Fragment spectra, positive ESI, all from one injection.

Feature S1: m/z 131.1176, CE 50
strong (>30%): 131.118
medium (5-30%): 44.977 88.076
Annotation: The ion is C6H15N2O+. Retention 1.2 min.
Annotated peaks: m/z 131.118 precursor | m/z 88.076 C4H10NO+ loss of C2H5N

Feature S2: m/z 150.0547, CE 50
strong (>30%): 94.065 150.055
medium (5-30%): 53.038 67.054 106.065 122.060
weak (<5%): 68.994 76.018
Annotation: The ion is C8H8NO2+. Class: Pyridines and derivatives. Retention 1.2 min.
Annotated peaks: m/z 150.055 precursor | m/z 122.060 C7H8NO+ loss of CO | m/z 106.065 C7H8N+ loss of CO2 | m/z 94.065 C6H8N+ loss of C2O2 | m/z 67.054 C5H7+ loss of C3HNO2 | m/z 53.038 C4H5+ loss of C4H3NO2

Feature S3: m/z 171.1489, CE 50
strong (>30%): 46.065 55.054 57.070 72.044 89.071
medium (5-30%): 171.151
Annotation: Ion C9H19N2O+, likely [M+H]+ of C9H18N2O; structure open. Class: Organic carbonic acids and derivatives. Retention 1.2 min.
Annotated peaks: m/z 171.151 precursor | m/z 89.071 C3H9N2O+ loss of C6H10 | m/z 72.044 C3H6NO+ loss of C6H13N | m/z 57.070 C4H9+ | m/z 55.054 C4H7+ | m/z 46.065 C2H8N+
Candidates for C9H18N2O [M+H]+, with the chance of each: 3-Cyclohexyl-1,1-dimethylurea, CN(C)C(=O)NC1CCCCC1 19% | other 81%

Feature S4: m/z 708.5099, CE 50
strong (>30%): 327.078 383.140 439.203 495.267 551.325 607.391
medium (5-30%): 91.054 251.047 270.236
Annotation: No confident match or formula. Retention 1.2 min.

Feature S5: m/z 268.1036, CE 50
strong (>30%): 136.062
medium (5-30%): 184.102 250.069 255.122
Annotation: The ion is C10H14N5O4+. Retention 1.2 min.
Annotated peaks: m/z 250.069 C10H10N4O4+• | m/z 136.062 C5H6N5+
Candidates for C10H13N5O4 [M+H]+, with the chance of each: 2-(hydroxymethyl)-5-(2-imino-1H-purin-9-yl)oxolane-3,4-diol, N=c1nc2c(c[nH]1)ncn2C1OC(CO)C(O)C1O 15% | Adenosine, Nc1ncnc2c1ncn2C1OC(CO)C(O)C1O 6% | 2-(6-aminopurin-9-yl)oxane-3,4,5-triol, Nc1ncnc2c1ncn2C1OCC(O)C(O)C1O 4% | other 75%

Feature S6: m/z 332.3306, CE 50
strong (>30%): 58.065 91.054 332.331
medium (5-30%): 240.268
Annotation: [M]+ of C23H42N: Benzyl-dimethyl-tetradecylammonium, CCCCCCCCCCCCCC[N+](C)(C)Cc1ccccc1, or an isomer much like it. Class: Benzene and substituted derivatives. Retention 1.2 min.
Annotated peaks: m/z 332.331 precursor | m/z 240.268 C16H34N+ loss of C7H8 | m/z 91.054 C7H7+ | m/z 58.065 C3H8N+
Candidates for C23H42N [M]+, with the chance of each: Benzyl-dimethyl-tetradecylammonium, CCCCCCCCCCCCCC[N+](C)(C)Cc1ccccc1 97% | other 3%

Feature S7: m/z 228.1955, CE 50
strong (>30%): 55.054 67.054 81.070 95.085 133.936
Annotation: The ion is C13H26NO2+. Retention 1.2 min.
Annotated peaks: m/z 95.085 C7H11+ | m/z 81.070 C6H9+ | m/z 67.054 C5H7+ | m/z 55.054 C4H7+

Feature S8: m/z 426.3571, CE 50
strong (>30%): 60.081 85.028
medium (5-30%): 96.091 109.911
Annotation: The ion is C25H48NO4+. Class: Fatty Acyls. Retention 1.2 min.
Annotated peaks: m/z 85.028 C4H5O2+ | m/z 60.081 C3H10N+

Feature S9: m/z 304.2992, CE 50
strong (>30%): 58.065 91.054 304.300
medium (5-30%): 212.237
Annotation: [M]+ of C21H38N: Benzododecinium, CCCCCCCCCCCC[N+](C)(C)Cc1ccccc1, or an isomer much like it. Class: Benzene and substituted derivatives. Retention 1.2 min.
Annotated peaks: m/z 304.300 precursor | m/z 212.237 C14H30N+ loss of C7H8 | m/z 91.054 C7H7+ | m/z 58.065 C3H8N+
Candidates for C21H38N [M]+, with the chance of each: Benzododecinium, CCCCCCCCCCCC[N+](C)(C)Cc1ccccc1 97% | other 3%

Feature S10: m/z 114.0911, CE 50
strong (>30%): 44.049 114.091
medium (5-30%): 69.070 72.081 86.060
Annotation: The ion is C6H12NO+. Retention 1.2 min.
Annotated peaks: m/z 114.091 precursor | m/z 86.060 C4H8NO+ loss of C2H4 | m/z 72.081 C4H10N+ loss of C2H2O | m/z 69.070 C5H9+ loss of CH3NO | m/z 44.049 C2H6N+ loss of C4H6O

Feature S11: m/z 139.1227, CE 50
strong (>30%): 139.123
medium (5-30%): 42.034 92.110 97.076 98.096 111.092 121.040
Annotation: The ion is C8H15N2+. Retention 1.2 min.
Annotated peaks: m/z 139.123 precursor | m/z 111.092 C6H11N2+ loss of C2H4 | m/z 98.096 C6H12N+ loss of C2H3N | m/z 97.076 C5H9N2+ loss of C3H6 | m/z 42.034 C2H4N+ loss of C6H11N

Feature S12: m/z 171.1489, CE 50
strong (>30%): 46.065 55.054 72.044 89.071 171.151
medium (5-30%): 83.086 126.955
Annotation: Unassigned. Retention 1.2 min.

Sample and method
Organism or sample type: Homo sapiens (uninfected)
Instrument: Thermo Orbitrap Exploris 240
This injection: time: 8 h; health: uninfected; material: red blood cells; dose: 41 µM; chromatography: HILIC; Atlantis Premier BEH Z-HILIC (100 x 2.1mm, 1.7um)
Study: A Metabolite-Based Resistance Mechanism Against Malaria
